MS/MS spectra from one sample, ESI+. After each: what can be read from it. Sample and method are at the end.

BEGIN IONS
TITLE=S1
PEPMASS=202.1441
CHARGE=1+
202.1439 565 C10H20NO3+ (precursor)
158.1178 999 C8H16NO2+
156.1386 551 C9H18NO+
140.1071 279 C8H14NO+
114.0915 437 C6H12NO+
112.0758 75 C6H10NO+
98.0966 130 C6H12N+
88.0759 46 C4H10NO+
87.0681 103
86.0602 141 C4H8NO+
END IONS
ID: C10H20NO3+; most likely C10H19NO3 as [M+H]+. No structure assigned. Likely class: Carboxylic acids and derivatives. Estimated probability 0.99. Observed at 210 s.
Chance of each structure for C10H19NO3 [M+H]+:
CC(=O)C(C)NC(CC(C)C)C(=O)O (in silico) (0.13)
something else (0.87)

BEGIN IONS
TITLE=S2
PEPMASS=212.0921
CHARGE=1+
212.0919 999 C10H14NO4+ (precursor)
194.0814 106 C10H12NO3+
170.0818 10 C8H12NO3+
166.0864 20 C9H12NO2+
152.0706 29 C8H10NO2+
124.0394 213 C6H6NO2+
END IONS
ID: C10H14NO4+; most likely C10H13NO4 as [M+H]+. No structure assigned. Estimated probability 0.71. Observed at 215 s.
Chance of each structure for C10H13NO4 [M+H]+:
O=C(OCCOCCO)c1ccncc1 (in silico) (0.07)
O=C(OCCOCCO)c1cccnc1 (in silico) (0.04)
something else (0.89)

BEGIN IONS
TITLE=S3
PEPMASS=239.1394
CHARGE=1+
239.1393 999 C12H19N2O3+ (precursor)
221.1289 354 C12H17N2O2+
195.1133 25 C10H15N2O2+
179.1181 253 C10H15N2O+
153.1025 21 C8H13N2O+
111.0918 27 C6H11N2+
END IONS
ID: Ion formula C12H19N2O3+; adduct and structure open. Estimated probability 0.99. Observed at 216 s.

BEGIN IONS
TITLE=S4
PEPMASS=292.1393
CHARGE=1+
292.1408 111 C12H22NO7+ (precursor)
246.1337 999 C11H20NO5+
228.1231 58 C11H18NO4+
144.1020 177 C7H14NO2+
98.0965 154 C6H12N+
88.0394 388 C3H6NO2+
END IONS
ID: C12H22NO7+; most likely C12H21NO7 as [M+H]+. No structure assigned. Likely class: Carboxylic acids and derivatives. Estimated probability 0.95. Observed at 224 s.

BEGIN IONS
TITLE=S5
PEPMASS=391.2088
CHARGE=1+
391.2083 45 C17H31N2O8+ (precursor)
373.1974 170 C17H29N2O7+
355.1867 999 C17H27N2O6+
307.1640 37
232.1180 42 C10H18NO5+
229.1549 120 C11H21N2O3+
214.1076 129 C10H16NO4+
196.0966 98 C10H14NO3+
149.0234 107 C8H5O3+
81.0338 88 C5H5O+
END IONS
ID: C17H31N2O8+; most likely C17H30N2O8 as [M+H]+. No structure assigned. Likely class: Carboxylic acids and derivatives. Estimated probability 0.97. Observed at 225 s.
Chance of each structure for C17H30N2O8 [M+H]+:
CC(C)CC(NC(=O)C1CCCN1CC(=O)C(O)C(O)C(O)CO)C(=O)O (in silico) (0.11)
CCC(C)C(NC(=O)C1CCCN1CC(=O)C(O)C(O)C(O)CO)C(=O)O (in silico) (0.03)
something else (0.86)

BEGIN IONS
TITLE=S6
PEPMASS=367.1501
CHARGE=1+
349.1395 567
332.1129 617 C17H18NO6+
276.1228 266 C15H18NO4+
258.1124 245 C15H16NO3+
229.0973 999 C13H13N2O2+
188.0707 845 C11H10NO2+
156.0810 379 C11H10N+
146.0601 374 C9H8NO+
144.0808 316 C10H10N+
130.0652 189 C9H8N+
END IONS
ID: [M+H]+ of C17H22N2O7. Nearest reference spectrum 1-beta-D-Glucopyranosyl-L-tryptophan, NC(Cc1cn(C2OC(CO)C(O)C(O)C2O)c2ccccc12)C(=O)O; the fit is partial, so an isomer is as likely. Compound class: Nucleosides, nucleotides, and analogues > Nucleoside and nucleotide analogues. Observed at 237 s.

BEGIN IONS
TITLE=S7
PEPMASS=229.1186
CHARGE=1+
229.1189 126 C10H17N2O4+ (precursor)
211.1077 35 C10H15N2O3+
183.1128 999 C9H15N2O2+
155.1180 84 C8H15N2O+
138.0914 95 C8H12NO+
121.0648 60
118.0862 530 C5H12NO2+
116.0706 484 C5H10NO2+
86.0965 298 C5H12N+
84.0445 602 C4H6NO+
END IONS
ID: Formula C10H16N2O4, ion [M+H]+. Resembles Pyroglutamylvaline (CC(C)C(NC(=O)C1CCC(=O)N1)C(=O)O) but not peak for peak; possibly an isomer. Class: Carboxylic acids and derivatives. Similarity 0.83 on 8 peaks. Observed at 238 s.

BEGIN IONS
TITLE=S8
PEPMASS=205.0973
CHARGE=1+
188.0706 999 C11H10NO2+
170.0601 43 C11H8NO+
159.0917 80 C10H11N2+
146.0600 738 C9H8NO+
144.0808 124 C10H10N+
132.0808 42 C9H10N+
118.0651 90 C8H8N+
END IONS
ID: [M+H]+ of Tryptophan (C11H12N2O2); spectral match. NC(Cc1c[nH]c2ccccc12)C(=O)O Ambiguous: O=C(O)CNCc1c[nH]c2ccccc12 fits too. Belongs to Indoles and derivatives. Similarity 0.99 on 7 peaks. Observed at 239 s.

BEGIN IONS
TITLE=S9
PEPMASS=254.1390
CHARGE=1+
236.1285 428 C13H18NO3+
236.1075 41
190.1227 999 C12H16NO+
184.1083 33
172.1118 85 C12H14N+
119.0732 106 C8H9N+•
END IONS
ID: C13H20NO4+; most likely C13H19NO4 as [M+H]+. No structure assigned. Likely class: Carboxylic acids and derivatives. Estimated probability 0.98. Observed at 240 s.

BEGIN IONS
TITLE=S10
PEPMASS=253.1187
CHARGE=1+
253.1185 999 C12H17N2O4+ (precursor)
235.1080 446 C12H15N2O3+
207.1190 38
193.0972 211 C10H13N2O2+
166.0863 53 C9H12NO2+
137.0710 133 C7H9N2O+
120.0809 36 C8H10N+
111.0918 89 C6H11N2+
110.0602 94 C6H8NO+
95.0605 50 C5H7N2+
END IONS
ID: C12H17N2O4+; most likely C12H16N2O4 as [M+H]+. No structure assigned. Estimated probability 0.94. Observed at 241 s.
Chance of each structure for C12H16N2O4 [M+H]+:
3-ethyl-2,5-pyrazinedipropanoic acid, CCc1nc(CCC(=O)O)cnc1CCC(=O)O (0.25)
something else (0.75)

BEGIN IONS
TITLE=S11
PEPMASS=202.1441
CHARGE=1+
202.1440 140 C10H20NO3+ (precursor)
184.1334 113 C10H18NO2+
184.0973 38
156.1385 999 C9H18NO+
156.1026 111 C8H14NO2+
123.0790 72
112.0758 50 C6H10NO+
100.0758 71 C5H10NO+
88.0759 57 C4H10NO+
86.0602 47 C4H8NO+
END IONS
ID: C10H20NO3+; most likely C10H19NO3 as [M+H]+. No structure assigned. Likely class: Carboxylic acids and derivatives. Estimated probability 0.93. Observed at 242 s.
Chance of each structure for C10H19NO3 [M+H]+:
CC(=O)C(C)NC(CC(C)C)C(=O)O (in silico) (0.08)
CCC(C)C(NC(C)C(C)=O)C(=O)O (in silico) (0.07)
something else (0.85)

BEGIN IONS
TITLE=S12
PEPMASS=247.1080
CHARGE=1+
247.1077 794 C13H15N2O3+ (precursor)
201.1023 999 C12H13N2O+
160.0757 107 C10H10NO+
159.1212 37
158.0603 470 C10H8NO+
144.0281 37
130.0654 89 C9H8N+
111.0442 92 C6H7O2+
102.0552 84 C4H8NO2+
86.0965 43
END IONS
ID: C13H15N2O3+; most likely C13H14N2O3 as [M+H]+. No structure assigned. Likely class: Carboxylic acids and derivatives. Estimated probability 0.86. Observed at 245 s.

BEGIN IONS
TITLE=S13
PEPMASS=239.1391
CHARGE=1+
239.1391 999 C12H19N2O3+ (precursor)
221.0965 31
207.1130 29 C11H15N2O2+
169.0973 149 C8H13N2O2+
168.0588 40
167.0561 25
151.0866 71 C8H11N2O+
143.0533 32
142.0499 33 C6H8NO3+
111.0917 210 C6H11N2+
END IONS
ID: Best ion formula, uncertain: C12H19N2O3+. Estimated probability 0.53. Observed at 246 s.

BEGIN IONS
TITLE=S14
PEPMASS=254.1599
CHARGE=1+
218.0928 53
163.0602 105
145.0496 613
127.0390 357 C6H7O3+
109.0285 93 C6H5O2+
99.0441 56 C5H7O2+
97.0285 223 C5H5O2+
91.0391 71 C3H7O3+
87.0442 38
85.0286 999 C4H5O2+
END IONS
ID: C10H24NO6+; most likely C10H20O6 as [M+NH4]+. No structure assigned. Estimated probability 0.99. Observed at 247 s.
Chance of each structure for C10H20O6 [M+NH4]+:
Butyl-a-glucopyranoside, CCCCOC1OC(CO)C(O)C(O)C1O (0.15)
2-butan-2-yloxy-6-(hydroxymethyl)oxane-3,4,5-triol, CCC(C)OC1OC(CO)C(O)C(O)C1O (0.09)
2-(hydroxymethyl)-6-(2-methylpropoxy)oxane-3,4,5-triol, CC(C)COC1OC(CO)C(O)C(O)C1O (0.07)
n-butyl-beta-d-fructopyranoside, CCCCOC1(CO)OCC(O)C(O)C1O (0.03)
something else (0.66)

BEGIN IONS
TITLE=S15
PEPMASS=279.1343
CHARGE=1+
279.1346 483 C14H19N2O4+ (precursor)
238.1053 133
183.1128 60
169.0972 190
136.0758 945 C8H10NO+
119.0493 77 C8H7O+
116.0707 999 C5H10NO2+
111.0440 66
97.0760 90
91.0543 65 C7H7+
END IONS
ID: Formula C14H18N2O4, ion [M+H]+. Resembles tyrosyl-proline (NC(Cc1ccc(O)cc1)C(=O)N1CCCC1C(=O)O) but not peak for peak; possibly an isomer. (Organic acids and derivatives > Carboxylic acids and derivatives). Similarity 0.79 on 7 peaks. Observed at 249 s.

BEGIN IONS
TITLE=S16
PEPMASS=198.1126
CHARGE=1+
198.1125 999 C10H16NO3+ (precursor)
180.1019 496 C10H14NO2+
162.0914 57 C10H12NO+
156.1021 61 C8H14NO2+
152.1071 168 C9H14NO+
138.0914 82 C8H12NO+
134.0965 56 C9H12N+
128.0706 577 C6H10NO2+
127.0629 69
110.0601 81 C6H8NO+
END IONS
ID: Ion formula C10H16NO3+; adduct and structure open. May be an in-source fragment. Estimated probability 0.99. Observed at 254 s.

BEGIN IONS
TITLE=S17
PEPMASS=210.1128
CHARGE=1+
210.1125 999 C11H16NO3+ (precursor)
192.1019 566 C11H14NO2+
164.1071 300 C10H14NO+
151.1231 35
150.0914 69 C9H12NO+
124.0758 404 C7H10NO+
112.0951 32
111.0919 20
110.0602 20
87.0442 140 C4H7O2+
END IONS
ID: Ion formula C11H16NO3+; adduct and structure open. Estimated probability 1.00. Observed at 255 s.

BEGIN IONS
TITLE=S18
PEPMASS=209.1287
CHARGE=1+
209.1286 999 C11H17N2O2+ (precursor)
191.1180 11 C11H15N2O+
150.0915 8
139.0866 46 C7H11N2O+
111.0917 233 C6H11N2+
110.0839 188
109.0761 40 C6H9N2+
99.0441 20 C5H7O2+
END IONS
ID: Ion formula C11H17N2O2+; adduct and structure open. Likely class: Azoles. Estimated probability 0.99. Observed at 257 s.

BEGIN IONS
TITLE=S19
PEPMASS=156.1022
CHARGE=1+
156.1021 999 C8H14NO2+ (precursor)
139.0754 125 C8H11O2+
138.0914 150 C8H12NO+
112.0758 19 C6H10NO+
111.0805 31 C7H11O+
110.0965 25 C7H12N+
109.0649 14 C7H9O+
97.0285 15 C5H5O2+
95.0856 25 C7H11+
93.0700 24 C7H9+
END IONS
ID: Ion formula C8H14NO2+; adduct and structure open. Estimated probability 1.00. Observed at 257 s.

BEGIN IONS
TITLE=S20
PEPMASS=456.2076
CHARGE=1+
294.1551 541 C12H24NO7+
276.1442 565 C12H22NO6+
258.1336 664 C12H20NO5+
230.1387 287 C11H20NO4+
212.1281 184 C11H18NO3+
174.1127 856 C8H16NO3+
132.1021 999 C6H14NO2+
128.1071 488 C7H14NO+
86.0966 533 C5H12N+
85.0286 382 C4H5O2+
END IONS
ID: C18H34NO12+; most likely C18H33NO12 as [M+H]+. No structure assigned. Estimated probability 0.98. Observed at 259 s.
Chance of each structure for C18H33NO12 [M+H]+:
CC(C)CC(NC1OC(CO)C(OC2OC(CO)C(O)C(O)C2O)C(O)C1O)C(=O)O (0.17)
something else (0.83)

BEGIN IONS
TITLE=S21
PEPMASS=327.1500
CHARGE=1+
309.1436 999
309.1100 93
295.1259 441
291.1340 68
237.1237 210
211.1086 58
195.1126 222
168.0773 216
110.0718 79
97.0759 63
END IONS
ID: No annotation. Observed at 259 s.

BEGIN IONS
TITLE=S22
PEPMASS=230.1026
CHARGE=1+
230.1023 50 C10H16NO5+ (precursor)
212.0919 323 C10H14NO4+
184.0968 999 C9H14NO3+
170.0813 67 C8H12NO3+
166.0863 486 C9H12NO2+
138.0913 653 C8H12NO+
117.0740 40
116.0706 54 C5H10NO2+
100.0757 109 C5H10NO+
86.0965 31
END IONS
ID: C10H16NO5+; most likely C10H15NO5 as [M+H]+. No structure assigned. Likely class: Carboxylic acids and derivatives. Estimated probability 0.88. Observed at 262 s.
Chance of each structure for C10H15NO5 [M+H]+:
2-(2-oxopiperidin-1-yl)pentanedioic acid, O=C(O)CCC(C(=O)O)N1CCCCC1=O (0.44)
CC(C)C(C(=O)O)N1C(=O)CCC1C(=O)O (in silico) (0.08)
something else (0.48)

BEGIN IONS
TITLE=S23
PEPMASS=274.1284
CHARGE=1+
274.1288 999 C12H20NO6+ (precursor)
256.1180 520 C12H18NO5+
238.1077 567 C12H16NO4+
220.0970 124 C12H14NO3+
210.1127 260 C11H16NO3+
192.1022 116 C11H14NO2+
146.0813 168 C6H12NO3+
145.0736 127
128.0707 323 C6H10NO2+
127.0629 208
END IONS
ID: C12H20NO6+; most likely C12H19NO6 as [M+H]+. No structure assigned. Estimated probability 0.90. Observed at 264 s.

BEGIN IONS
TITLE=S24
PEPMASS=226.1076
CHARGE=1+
226.1076 318 C11H16NO4+ (precursor)
208.0970 875 C11H14NO3+
190.0862 47 C11H12NO2+
178.0865 95 C10H12NO2+
164.0708 999 C9H10NO2+
136.0758 42 C8H10NO+
END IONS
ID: C11H16NO4+; most likely C11H15NO4 as [M+H]+. No structure assigned. Estimated probability 0.98. Observed at 270 s.

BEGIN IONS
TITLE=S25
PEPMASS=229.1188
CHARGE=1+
229.1186 69 C10H17N2O4+ (precursor)
211.1078 999 C10H15N2O3+
169.0972 165 C8H13N2O2+
141.1022 966 C7H13N2O+
116.0707 392 C5H10NO2+
113.1074 126 C6H13N2+
113.0346 69 C4H5N2O2+
96.0809 61 C6H10N+
86.0966 262 C5H12N+
85.0398 137 C3H5N2O+
END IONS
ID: C10H17N2O4+; most likely C10H16N2O4 as [M+H]+. No structure assigned. Likely class: Carboxylic acids and derivatives. Estimated probability 0.99. Observed at 272 s.
Chance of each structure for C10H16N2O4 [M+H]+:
CC(C)CC1NC(=O)C(CC(=O)O)NC1=O (0.23)
something else (0.77)

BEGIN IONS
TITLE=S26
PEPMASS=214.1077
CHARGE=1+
214.1068 249 C10H16NO4+ (precursor)
196.1331 472
196.0970 519 C10H14NO3+
182.1287 224
170.0812 152 C8H12NO3+
168.1021 510 C9H14NO2+
152.0708 188 C8H10NO2+
141.0007 182
112.0757 999 C6H10NO+
85.0286 499 C4H5O2+
END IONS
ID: Ion formula C10H16NO4+; adduct and structure open. Estimated probability 1.00. Observed at 274 s.

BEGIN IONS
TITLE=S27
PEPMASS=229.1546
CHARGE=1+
229.1544 274 C11H21N2O3+ (precursor)
211.1078 448
169.0973 82 C8H13N2O2+
141.1022 465 C7H13N2O+
116.0707 999 C5H10NO2+
113.1073 60 C6H13N2+
113.0573 87
105.0700 75 C8H9+
86.0966 564 C5H12N+
85.0398 68 C3H5N2O+
END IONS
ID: Ion formula C11H21N2O3+; adduct and structure open. May be an in-source fragment. Estimated probability 0.98. Observed at 275 s.

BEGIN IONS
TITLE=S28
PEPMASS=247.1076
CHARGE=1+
247.1080 257 C13H15N2O3+ (precursor)
230.0813 310 C13H12NO3+
229.0972 150 C13H13N2O2+
202.0859 99 C12H12NO2+
188.0708 181 C11H10NO2+
184.0760 118 C12H10NO+
174.0914 194 C11H12NO+
170.0601 141 C11H8NO+
156.0811 999 C11H10N+
144.0810 131 C10H10N+
END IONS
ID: C13H15N2O3+; most likely C13H14N2O3 as [M+H]+. No structure assigned. Estimated probability 0.94. Observed at 280 s.
Chance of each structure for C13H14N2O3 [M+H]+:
O=C(O)C1Cc2c([nH]c3ccccc23)C(CO)N1 (0.43)
2-amino-5-(1H-indol-3-yl)-4-oxopentanoic acid, NC(CC(=O)Cc1c[nH]c2ccccc12)C(=O)O (0.04)
something else (0.53)

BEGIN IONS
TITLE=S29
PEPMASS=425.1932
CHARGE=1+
425.1934 48 C20H29N2O8+ (precursor)
407.1816 171 C20H27N2O7+
389.1711 999 C20H25N2O6+
341.1514 60 C19H21N2O4+
263.1390 183 C14H19N2O3+
232.1189 55 C10H18NO5+
214.1075 168 C10H16NO4+
196.0969 138 C10H14NO3+
178.0861 56 C10H12NO2+
81.0337 92 C5H5O+
END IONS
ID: C20H29N2O8+; most likely C20H28N2O8 as [M+H]+. No structure assigned. Likely class: Carboxylic acids and derivatives. Estimated probability 0.98. Observed at 281 s.
Chance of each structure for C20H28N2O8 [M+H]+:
O=C(O)C(Cc1ccccc1)NC(=O)C1CCCN1CC(=O)C(O)C(O)C(O)CO (in silico) (0.10)
O=C(O)C(Cc1ccccc1)NC(=O)C1CCCN1CC1(O)OC(CO)C(O)C1O (in silico) (0.09)
something else (0.81)

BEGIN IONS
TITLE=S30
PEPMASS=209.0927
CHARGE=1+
209.0933 665 C10H13N2O3+ (precursor)
191.0817 714 C10H11N2O2+
179.0815 555 C9H11N2O2+
163.0867 999 C9H11N2O+
161.0710 300 C9H9N2O+
153.1023 336 C8H13N2O+
151.0868 127 C8H11N2O+
135.0916 317 C8H11N2+
97.0761 319 C5H9N2+
84.9598 138
END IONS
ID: Ion formula C10H13N2O3+; adduct and structure open. Estimated probability 0.91. Observed at 283 s.

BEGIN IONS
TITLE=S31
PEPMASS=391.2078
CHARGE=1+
391.2074 100 C17H31N2O8+ (precursor)
373.1971 243 C17H29N2O7+
355.1866 893 C17H27N2O6+
337.1755 94 C17H25N2O5+
307.1649 999 C16H23N2O4+
230.1388 620 C11H20NO4+
229.1548 191 C11H21N2O3+
212.1283 122 C11H18NO3+
164.1071 193 C10H14NO+
116.0706 234 C5H10NO2+
END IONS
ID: C17H31N2O8+; most likely C17H30N2O8 as [M+H]+. No structure assigned. Likely class: Carboxylic acids and derivatives. Estimated probability 0.99. Observed at 284 s.
Chance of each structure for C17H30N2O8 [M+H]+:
CC(C)CC(NCC(=O)C(O)C(O)C(O)CO)C(=O)N1CCCC1C(=O)O (in silico) (0.15)
something else (0.85)

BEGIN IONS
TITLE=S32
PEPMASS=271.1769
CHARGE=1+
271.1766 999 C12H23N4O3+ (precursor)
254.1502 45 C12H20N3O3+
228.1708 125 C11H22N3O2+
225.1720 83 C11H21N4O+
208.1446 30 C11H18N3O+
182.1655 23 C10H20N3+
158.0926 45 C6H12N3O2+
112.0870 154 C5H10N3+
112.0758 76 C6H10NO+
105.0699 28 C8H9+
END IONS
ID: C12H23N4O3+; most likely C12H22N4O3 as [M+H]+. No structure assigned. Likely class: Carboxylic acids and derivatives. Estimated probability 0.85. Observed at 284 s.

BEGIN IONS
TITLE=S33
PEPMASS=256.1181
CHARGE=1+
256.1178 266 C12H18NO5+ (precursor)
238.1075 612 C12H16NO4+
232.9281 52
210.1127 999 C11H16NO3+
192.1017 81 C11H14NO2+
168.1024 88 C9H14NO2+
150.0912 31
128.0706 191 C6H10NO2+
124.0395 194 C6H6NO2+
84.9599 30
END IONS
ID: C12H18NO5+; most likely C12H17NO5 as [M+H]+. No structure assigned. Likely class: Carboxylic acids and derivatives. Estimated probability 0.95. Observed at 288 s.

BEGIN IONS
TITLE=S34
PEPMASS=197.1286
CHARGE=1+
197.1285 999 C10H17N2O2+ (precursor)
180.1020 222 C10H14NO2+
179.1180 678 C10H15N2O+
161.1075 79 C10H13N2+
152.1070 130 C9H14NO+
137.1074 85 C8H13N2+
126.0788 621
125.0710 140 C6H9N2O+
110.0602 90 C6H8NO+
88.0758 86 C4H10NO+
END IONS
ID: Ion formula C10H17N2O2+; adduct and structure open. Estimated probability 1.00. Observed at 291 s.

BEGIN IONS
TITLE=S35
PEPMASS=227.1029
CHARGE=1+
227.1022 954 C10H15N2O4+ (precursor)
209.1291 58
181.0971 66 C9H13N2O2+
149.0711 253 C8H9N2O+
142.0502 215 C6H8NO3+
139.0866 225 C7H11N2O+
138.0789 999 C7H10N2O+•
137.0710 172 C7H9N2O+
124.0758 522 C7H10NO+
96.0809 74 C6H10N+
END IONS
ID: C10H15N2O4+; most likely C10H14N2O4 as [M+H]+. No structure assigned. Estimated probability 0.99. Observed at 297 s.

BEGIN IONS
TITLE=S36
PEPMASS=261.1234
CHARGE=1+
261.1234 999 C14H17N2O3+ (precursor)
233.1290 82 C13H17N2O2+
188.0707 81
170.0601 46
155.0816 146 C7H11N2O2+
154.0738 53
147.0443 57 C9H7O2+
136.0758 911 C8H10NO+
107.0492 220 C7H7O+
98.0602 178 C5H8NO+
END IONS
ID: Tentative: cyclo(tyrosyl-prolyl) (C14H16N2O3, [M+H]+), O=C1C(Cc2ccc(O)cc2)N=C(O)C2CCCN12, or a close isomer. Belongs to Organic acids and derivatives / Carboxylic acids and derivatives. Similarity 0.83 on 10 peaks. Observed at 305 s.

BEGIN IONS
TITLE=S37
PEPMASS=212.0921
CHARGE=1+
212.0920 999 C10H14NO4+ (precursor)
194.0813 781 C10H12NO3+
170.0813 658 C8H12NO3+
166.0866 123 C9H12NO2+
154.0865 168 C8H12NO2+
148.0757 86 C9H10NO+
142.0500 436 C6H8NO3+
136.0759 71 C8H10NO+
127.0391 71 C6H7O3+
110.0601 106 C6H8NO+
END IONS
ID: C10H14NO4+; most likely C10H13NO4 as [M+H]+. No structure assigned. Estimated probability 0.98. Observed at 305 s.

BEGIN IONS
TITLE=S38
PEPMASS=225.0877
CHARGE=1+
225.0877 157 C10H13N2O4+ (precursor)
207.0766 999 C10H11N2O3+
179.0818 96 C9H11N2O2+
165.0661 44 C8H9N2O2+
137.0710 70 C7H9N2O+
133.0761 79 C8H9N2+
END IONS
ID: Ion formula C10H13N2O4+; adduct and structure open. Estimated probability 1.00. Observed at 307 s.

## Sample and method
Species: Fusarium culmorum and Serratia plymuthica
Instrument: Q-Exactive
Preparation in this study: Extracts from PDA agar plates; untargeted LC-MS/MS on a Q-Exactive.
Medium: PDA agar
Treatment: co-culture interaction zone
Title: Fusarium - Serratia Interaction
